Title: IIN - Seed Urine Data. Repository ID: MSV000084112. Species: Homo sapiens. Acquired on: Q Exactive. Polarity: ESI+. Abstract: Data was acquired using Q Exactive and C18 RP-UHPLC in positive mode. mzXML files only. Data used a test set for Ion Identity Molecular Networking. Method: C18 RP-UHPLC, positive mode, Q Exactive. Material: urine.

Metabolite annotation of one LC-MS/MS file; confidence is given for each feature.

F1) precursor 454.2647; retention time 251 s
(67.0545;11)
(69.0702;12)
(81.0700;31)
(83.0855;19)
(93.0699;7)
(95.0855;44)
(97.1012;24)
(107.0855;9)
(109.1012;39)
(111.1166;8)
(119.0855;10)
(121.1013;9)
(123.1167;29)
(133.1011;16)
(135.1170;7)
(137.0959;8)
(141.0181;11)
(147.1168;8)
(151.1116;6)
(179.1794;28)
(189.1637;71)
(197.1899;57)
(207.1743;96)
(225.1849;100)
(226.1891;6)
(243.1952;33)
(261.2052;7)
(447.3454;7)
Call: Likely formula C20H36O10 ([M+NH4]+, ion C20H40NO10+). (p = 0.99).
Peaks: m/z 67.0545 C5H7+; m/z 69.0702 C5H9+; m/z 81.0700 C6H9+; m/z 83.0855 C6H11+; m/z 93.0699 C7H9+; m/z 95.0855 C7H11+; m/z 97.1012 C7H13+; m/z 107.0855 C8H11+; m/z 109.1012 C8H13+; m/z 111.1166 C8H15+; m/z 119.0855 C9H11+; m/z 121.1013 C9H13+; m/z 123.1167 C9H15+; m/z 133.1011 C10H13+; m/z 135.1170 C10H15+; m/z 137.0959 C9H13O+; m/z 141.0181 C6H5O4+; m/z 147.1168 C11H15+; m/z 151.1116 C10H15O+; m/z 179.1794 C13H23+; m/z 189.1637 C14H21+; m/z 197.1899 C13H25O+; m/z 207.1743 C14H23O+; m/z 225.1849 C14H25O2+; m/z 243.1952 C14H27O3+; m/z 261.2052 C14H29O4+

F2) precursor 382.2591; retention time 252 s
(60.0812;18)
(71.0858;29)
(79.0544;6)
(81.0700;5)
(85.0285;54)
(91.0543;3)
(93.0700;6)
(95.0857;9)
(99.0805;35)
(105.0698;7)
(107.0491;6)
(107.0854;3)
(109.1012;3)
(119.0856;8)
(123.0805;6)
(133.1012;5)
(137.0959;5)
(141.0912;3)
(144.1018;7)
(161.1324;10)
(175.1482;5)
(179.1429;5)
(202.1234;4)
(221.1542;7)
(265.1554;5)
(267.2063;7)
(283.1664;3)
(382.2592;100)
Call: acylcarnitine; CAR 14:3;O; C21H35NO5; [M+H]+.
Peaks: m/z 60.0812 C3H10N+; m/z 71.0858 C5H11+; m/z 79.0544 C6H7+; m/z 81.0700 C6H9+; m/z 85.0285 C4H5O2+; m/z 91.0543 C7H7+; m/z 93.0700 C7H9+; m/z 95.0857 C7H11+; m/z 99.0805 C6H11O+; m/z 105.0698 C8H9+; m/z 107.0491 C7H7O+; m/z 107.0854 C8H11+; m/z 109.1012 C8H13+; m/z 119.0856 C9H11+; m/z 123.0805 C8H11O+; m/z 133.1012 C10H13+; m/z 137.0959 C9H13O+; m/z 141.0912 C8H13O2+; m/z 144.1018 C7H14NO2+; m/z 161.1324 C12H17+; m/z 175.1482 C13H19+; m/z 179.1429 C12H19O+; m/z 202.1234 C13H16NO+; m/z 221.1542 C14H21O2+; m/z 382.2592 precursor

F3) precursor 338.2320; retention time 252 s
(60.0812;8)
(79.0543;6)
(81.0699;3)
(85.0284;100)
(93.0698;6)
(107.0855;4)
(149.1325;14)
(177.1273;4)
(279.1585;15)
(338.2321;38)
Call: Fragments are those of a acylcarnitine. Mass fits CAR 12:3, C19H31NO4, as [M+H]+.
Peaks: m/z 60.0812 C3H10N+; m/z 79.0543 C6H7+; m/z 85.0284 C4H5O2+; m/z 93.0698 C7H9+; m/z 149.1325 C11H17+; m/z 279.1585 C16H23O4+ (loss of C3H9N); m/z 338.2321 precursor

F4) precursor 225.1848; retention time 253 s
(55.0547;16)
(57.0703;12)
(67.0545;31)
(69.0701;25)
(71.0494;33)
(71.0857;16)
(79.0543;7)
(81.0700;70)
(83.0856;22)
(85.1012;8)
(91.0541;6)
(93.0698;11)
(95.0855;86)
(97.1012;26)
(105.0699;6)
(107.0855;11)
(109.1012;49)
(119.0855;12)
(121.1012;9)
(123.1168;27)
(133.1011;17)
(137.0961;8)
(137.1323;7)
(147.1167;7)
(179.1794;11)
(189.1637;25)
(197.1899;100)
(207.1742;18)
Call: Ion formula C14H25O2+; adduct and structure open. (p = 1.00) Possibly an in-source product of F1.
Peaks: m/z 55.0547 C4H7+; m/z 57.0703 C4H9+; m/z 67.0545 C5H7+; m/z 69.0701 C5H9+; m/z 71.0494 C4H7O+; m/z 71.0857 C5H11+; m/z 79.0543 C6H7+; m/z 81.0700 C6H9+; m/z 83.0856 C6H11+; m/z 85.1012 C6H13+; m/z 91.0541 C7H7+; m/z 93.0698 C7H9+; m/z 95.0855 C7H11+; m/z 97.1012 C7H13+; m/z 105.0699 C8H9+; m/z 107.0855 C8H11+; m/z 109.1012 C8H13+; m/z 119.0855 C9H11+; m/z 121.1012 C9H13+; m/z 123.1168 C9H15+; m/z 137.0961 C9H13O+ (loss of C5H12O); m/z 137.1323 C10H17+ (loss of C4H8O2); m/z 147.1167 C11H15+ (loss of C3H10O2); m/z 179.1794 C13H23+ (loss of CH2O2); m/z 189.1637 C14H21+ (loss of 2 H2O); m/z 197.1899 C13H25O+ (loss of CO); m/z 207.1742 C14H23O+ (loss of H2O)

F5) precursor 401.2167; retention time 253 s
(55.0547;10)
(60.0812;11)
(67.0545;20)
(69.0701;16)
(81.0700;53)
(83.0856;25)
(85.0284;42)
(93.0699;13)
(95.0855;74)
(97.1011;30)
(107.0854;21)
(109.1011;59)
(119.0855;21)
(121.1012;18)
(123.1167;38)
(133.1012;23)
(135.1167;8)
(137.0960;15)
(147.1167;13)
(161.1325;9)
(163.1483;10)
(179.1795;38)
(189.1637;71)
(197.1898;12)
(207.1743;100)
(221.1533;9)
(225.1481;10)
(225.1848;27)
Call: Ion formula C20H33O8+; adduct and structure open. (p = 0.91).
Peaks: m/z 55.0547 C4H7+; m/z 67.0545 C5H7+; m/z 69.0701 C5H9+; m/z 81.0700 C6H9+; m/z 83.0856 C6H11+; m/z 85.0284 C4H5O2+; m/z 93.0699 C7H9+; m/z 95.0855 C7H11+; m/z 97.1011 C7H13+; m/z 107.0854 C8H11+; m/z 109.1011 C8H13+; m/z 119.0855 C9H11+; m/z 121.1012 C9H13+; m/z 123.1167 C9H15+; m/z 133.1012 C10H13+; m/z 135.1167 C10H15+; m/z 137.0960 C9H13O+; m/z 147.1167 C11H15+; m/z 161.1325 C12H17+; m/z 163.1483 C12H19+; m/z 179.1795 C13H23+; m/z 189.1637 C14H21+; m/z 197.1898 C13H25O+; m/z 207.1743 C14H23O+; m/z 221.1533 C14H21O2+; m/z 225.1481 C13H21O3+; m/z 225.1848 C14H25O2+
